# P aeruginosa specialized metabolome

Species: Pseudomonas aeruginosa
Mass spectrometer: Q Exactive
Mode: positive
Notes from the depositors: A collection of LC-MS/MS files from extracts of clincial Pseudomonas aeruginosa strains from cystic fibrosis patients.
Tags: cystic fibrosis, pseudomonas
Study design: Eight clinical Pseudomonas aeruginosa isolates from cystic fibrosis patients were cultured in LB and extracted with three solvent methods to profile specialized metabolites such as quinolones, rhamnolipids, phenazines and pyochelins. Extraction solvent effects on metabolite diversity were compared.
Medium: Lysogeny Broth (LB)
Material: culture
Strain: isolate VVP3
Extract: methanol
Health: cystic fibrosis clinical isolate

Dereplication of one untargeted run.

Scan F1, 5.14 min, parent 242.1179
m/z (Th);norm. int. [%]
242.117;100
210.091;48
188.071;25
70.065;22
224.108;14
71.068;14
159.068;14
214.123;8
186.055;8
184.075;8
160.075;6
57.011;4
The ion is C15H16NO2+.
Assigned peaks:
  70.065 C4H8N+ loss of C11H8O2
  159.068 C10H9NO+•
  160.075 C10H10NO+ loss of C5H6O
  184.075 C12H10NO+ loss of C3H6O
  186.055 C11H8NO2+ loss of C4H8
  188.071 C11H10NO2+ loss of C4H6
  210.091 C14H12NO+ loss of CH4O
  214.123 C14H16NO+ loss of CO
  224.108 C15H14NO+ loss of H2O
  242.117 C15H16NO2+ precursor

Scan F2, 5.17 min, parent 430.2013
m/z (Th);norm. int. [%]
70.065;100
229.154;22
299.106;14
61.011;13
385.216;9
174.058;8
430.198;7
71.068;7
Ion C19H32N3O6S+, likely [M+H]+ of C19H31N3O6S; structure open.
Assigned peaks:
  61.011 C2H5S+
  70.065 C4H8N+
  174.058 C7H12NO2S+
  229.154 C11H21N2O3+
  299.106 C13H19N2O4S+ loss of C6H13NO2
  430.198 C19H32N3O6S+ precursor

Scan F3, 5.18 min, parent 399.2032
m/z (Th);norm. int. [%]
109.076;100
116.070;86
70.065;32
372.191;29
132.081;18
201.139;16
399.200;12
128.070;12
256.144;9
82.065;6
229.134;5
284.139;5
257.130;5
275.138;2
Ion C21H27N4O4+, likely [M+H]+ of C21H26N4O4; structure open. Class: Carboxylic acids and derivatives.
Assigned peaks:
  70.065 C4H8N+
  82.065 C5H8N+
  109.076 C6H9N2+
  116.070 C5H10NO2+
  128.070 C6H10NO2+
  132.081 C9H10N+
  201.139 C13H17N2+ loss of C8H10N2O4
  229.134 C14H17N2O+ loss of C7H10N2O3
  256.144 C15H18N3O+ loss of C6H9NO3
  284.139 C16H18N3O2+ loss of C5H9NO2
  372.191 C20H26N3O4+ loss of HCN
  399.200 C21H27N4O4+ precursor
Ranked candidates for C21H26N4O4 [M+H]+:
  N#CCN1CCCC1C(=O)NC(Cc1ccccc1)C(=O)N1CCCC1C(=O)O (in silico) 0.17
  none of these 0.83

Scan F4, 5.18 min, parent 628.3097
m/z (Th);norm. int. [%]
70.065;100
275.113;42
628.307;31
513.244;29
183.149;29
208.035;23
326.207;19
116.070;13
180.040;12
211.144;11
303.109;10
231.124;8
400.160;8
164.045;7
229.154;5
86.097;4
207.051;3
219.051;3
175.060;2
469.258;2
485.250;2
Ion C30H42N7O8+, likely [M+H]+ of C30H41N7O8; structure open.
Assigned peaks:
  70.065 C4H8N+
  86.097 C5H12N+
  116.070 C5H10NO2+
  164.045 C7H6N3O2+
  180.040 C7H6N3O3+
  183.149 C10H19N2O+
  208.035 C8H6N3O4+
  211.144 C11H19N2O2+
  229.154 C11H21N2O3+
  231.124 C12H15N4O+
  275.113 C13H15N4O3+
  303.109 C14H15N4O4+
  326.207 C16H28N3O4+
  513.244 C25H33N6O6+ loss of C5H9NO2
  628.307 C30H42N7O8+ precursor

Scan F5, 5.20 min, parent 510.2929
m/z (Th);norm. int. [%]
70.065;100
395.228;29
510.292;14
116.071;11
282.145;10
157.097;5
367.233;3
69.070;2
Ion C24H40N5O7+, likely [M+H]+ of C24H39N5O7; structure open. Class: Polypeptides.
Assigned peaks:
  70.065 C4H8N+
  116.071 C5H10NO2+
  157.097 C7H13N2O2+
  282.145 C13H20N3O4+
  395.228 C19H31N4O5+ loss of C5H9NO2
  510.292 C24H40N5O7+ precursor
Ranked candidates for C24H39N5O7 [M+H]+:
  CCC(C)C(NC(=O)C1CCCN1C(=O)C(CO)NC(=O)C1CCCN1)C(=O)N1CCCC1C(=O)O (in silico) 0.16
  CCC(C)C(NC(=O)C1CCCN1C(=O)C1CCCN1C(=O)C(N)CO)C(=O)N1CCCC1C(=O)O (in silico) 0.05
  none of these 0.79

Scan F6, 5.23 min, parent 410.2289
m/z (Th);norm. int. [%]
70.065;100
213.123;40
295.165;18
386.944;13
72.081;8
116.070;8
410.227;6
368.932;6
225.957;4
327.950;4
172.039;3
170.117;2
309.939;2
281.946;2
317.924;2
Ion C20H32N3O6+, likely [M+H]+ of C20H31N3O6; structure open.
Assigned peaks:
  70.065 C4H8N+
  72.081 C4H10N+
  116.070 C5H10NO2+
  213.123 C10H17N2O3+ loss of C10H15NO3
  295.165 C15H23N2O4+ loss of C5H9NO2
  410.227 C20H32N3O6+ precursor
Ranked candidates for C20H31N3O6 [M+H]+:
  CC(C)(C)OC(=O)N1CCCC1C(=O)N1CCCC1C(=O)N1CCCC1C(=O)O 0.10
  CC(C)C(=O)C(=O)NC(C(=O)N1CCCC1C(=O)N1CCCC1C(=O)O)C(C)C (in silico) 0.06
  none of these 0.84

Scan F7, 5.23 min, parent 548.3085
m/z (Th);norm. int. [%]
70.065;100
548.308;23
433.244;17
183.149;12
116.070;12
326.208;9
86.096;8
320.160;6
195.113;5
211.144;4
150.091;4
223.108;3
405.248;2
Ion C27H42N5O7+, likely [M+H]+ of C27H41N5O7; structure open. Class: Polypeptides.
Assigned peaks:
  70.065 C4H8N+
  86.096 C5H12N+
  116.070 C5H10NO2+
  183.149 C10H19N2O+
  195.113 C10H15N2O2+
  211.144 C11H19N2O2+
  320.160 C16H22N3O4+
  326.208 C16H28N3O4+
  433.244 C22H33N4O5+ loss of C5H9NO2
  548.308 C27H42N5O7+ precursor

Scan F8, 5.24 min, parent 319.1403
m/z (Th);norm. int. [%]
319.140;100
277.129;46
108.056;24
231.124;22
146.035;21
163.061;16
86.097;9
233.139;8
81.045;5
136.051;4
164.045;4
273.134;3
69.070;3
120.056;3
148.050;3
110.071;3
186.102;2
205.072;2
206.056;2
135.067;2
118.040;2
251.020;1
Ion C15H19N4O4+, likely [M+H]+ of C15H18N4O4; structure open.
Assigned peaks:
  69.070 C5H9+
  81.045 C4H5N2+
  86.097 C5H12N+
  108.056 C5H6N3+
  110.071 C5H8N3+
  120.056 C6H6N3+ loss of C9H13NO4
  136.051 C6H6N3O+ loss of C9H13NO3
  146.035 C7H4N3O+ loss of C8H15NO3
  148.050 C7H6N3O+ loss of C8H13NO3
  163.061 C7H7N4O+ loss of C8H12O3
  164.045 C7H6N3O2+ loss of C8H13NO2
  186.102 C11H12N3+ loss of C4H7NO4
  205.072 C9H9N4O2+ loss of C6H10O2
  206.056 C9H8N3O3+ loss of C6H11NO
  231.124 C12H15N4O+ loss of C3H4O3
  233.139 C12H17N4O+ loss of C3H2O3
  273.134 C14H17N4O2+ loss of CH2O2
  277.129 C13H17N4O3+ loss of C2H2O
  319.140 C15H19N4O4+ precursor

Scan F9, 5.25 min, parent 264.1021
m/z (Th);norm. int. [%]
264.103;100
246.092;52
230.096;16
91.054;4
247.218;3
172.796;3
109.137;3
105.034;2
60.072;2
The ion is C17H14NO2+.
Assigned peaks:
  91.054 C7H7+ loss of C10H7NO2
  105.034 C7H5O+ loss of C10H9NO
  246.092 C17H12NO+ loss of H2O
  264.103 C17H14NO2+ precursor

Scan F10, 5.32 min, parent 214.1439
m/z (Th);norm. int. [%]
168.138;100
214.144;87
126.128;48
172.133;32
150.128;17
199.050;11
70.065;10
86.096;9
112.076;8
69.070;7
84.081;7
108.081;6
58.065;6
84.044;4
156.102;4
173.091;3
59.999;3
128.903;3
Ion C11H20NO3+, likely [M+H]+ of C11H19NO3; structure open.
Assigned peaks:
  58.065 C3H8N+ loss of C8H12O3
  69.070 C5H9+ loss of C6H11NO3
  70.065 C4H8N+ loss of C7H12O3
  84.044 C4H6NO+ loss of C7H14O2
  84.081 C5H10N+ loss of C6H10O3
  86.096 C5H12N+ loss of C6H8O3
  108.081 C7H10N+ loss of C4H10O3
  112.076 C6H10NO+ loss of C5H10O2
  126.128 C8H16N+ loss of C3H4O3
  150.128 C10H16N+ loss of CH2O2 + H2O
  168.138 C10H18NO+ loss of CH2O2
  172.133 C9H18NO2+ loss of C2H2O
  214.144 C11H20NO3+ precursor
Ranked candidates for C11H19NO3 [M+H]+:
  4-methyl-2-[[(Z)-4-oxopent-2-en-2-yl]amino]pentanoic acid, CC(=O)C=C(C)NC(CC(C)C)C(=O)O 0.30
  CCC(C)C(NC(C)=CC(C)=O)C(=O)O (in silico) 0.03
  none of these 0.67

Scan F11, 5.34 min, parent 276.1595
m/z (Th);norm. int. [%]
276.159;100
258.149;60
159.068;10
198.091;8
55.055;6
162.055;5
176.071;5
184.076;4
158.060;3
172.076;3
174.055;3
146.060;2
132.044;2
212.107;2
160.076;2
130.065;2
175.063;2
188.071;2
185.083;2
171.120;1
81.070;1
Ion C16H22NO3+, likely [M+H]+ of C16H21NO3; structure open.
Assigned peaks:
  55.055 C4H7+
  158.060 C10H8NO+ loss of C6H14O2
  159.068 C10H9NO+•
  162.055 C9H8NO2+ loss of C7H14O
  172.076 C11H10NO+ loss of C5H12O2
  174.055 C10H8NO2+ loss of C6H14O
  176.071 C10H10NO2+ loss of C6H12O
  198.091 C13H12NO+ loss of C3H10O2
  258.149 C16H20NO2+ loss of H2O
  276.159 C16H22NO3+ precursor

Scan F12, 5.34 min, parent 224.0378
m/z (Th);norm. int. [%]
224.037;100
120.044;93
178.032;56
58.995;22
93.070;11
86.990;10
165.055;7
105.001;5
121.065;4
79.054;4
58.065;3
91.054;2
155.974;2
[M+H]+, C10H9NO3S, c1ccc(C2=NC(C(=O)O)CS2)c(O)c1, Dihydroaeruginoic acid [level 2].
Assigned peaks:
  58.995 C2H3S+ loss of C8H7NO3
  86.990 C3H3OS+ loss of C7H7NO2
  105.001 C3H5O2S+ loss of C7H5NO
  120.044 C7H6NO+ loss of C3H4O2S
  178.032 C9H8NOS+ loss of CH2O2
  224.037 C10H10NO3S+ precursor
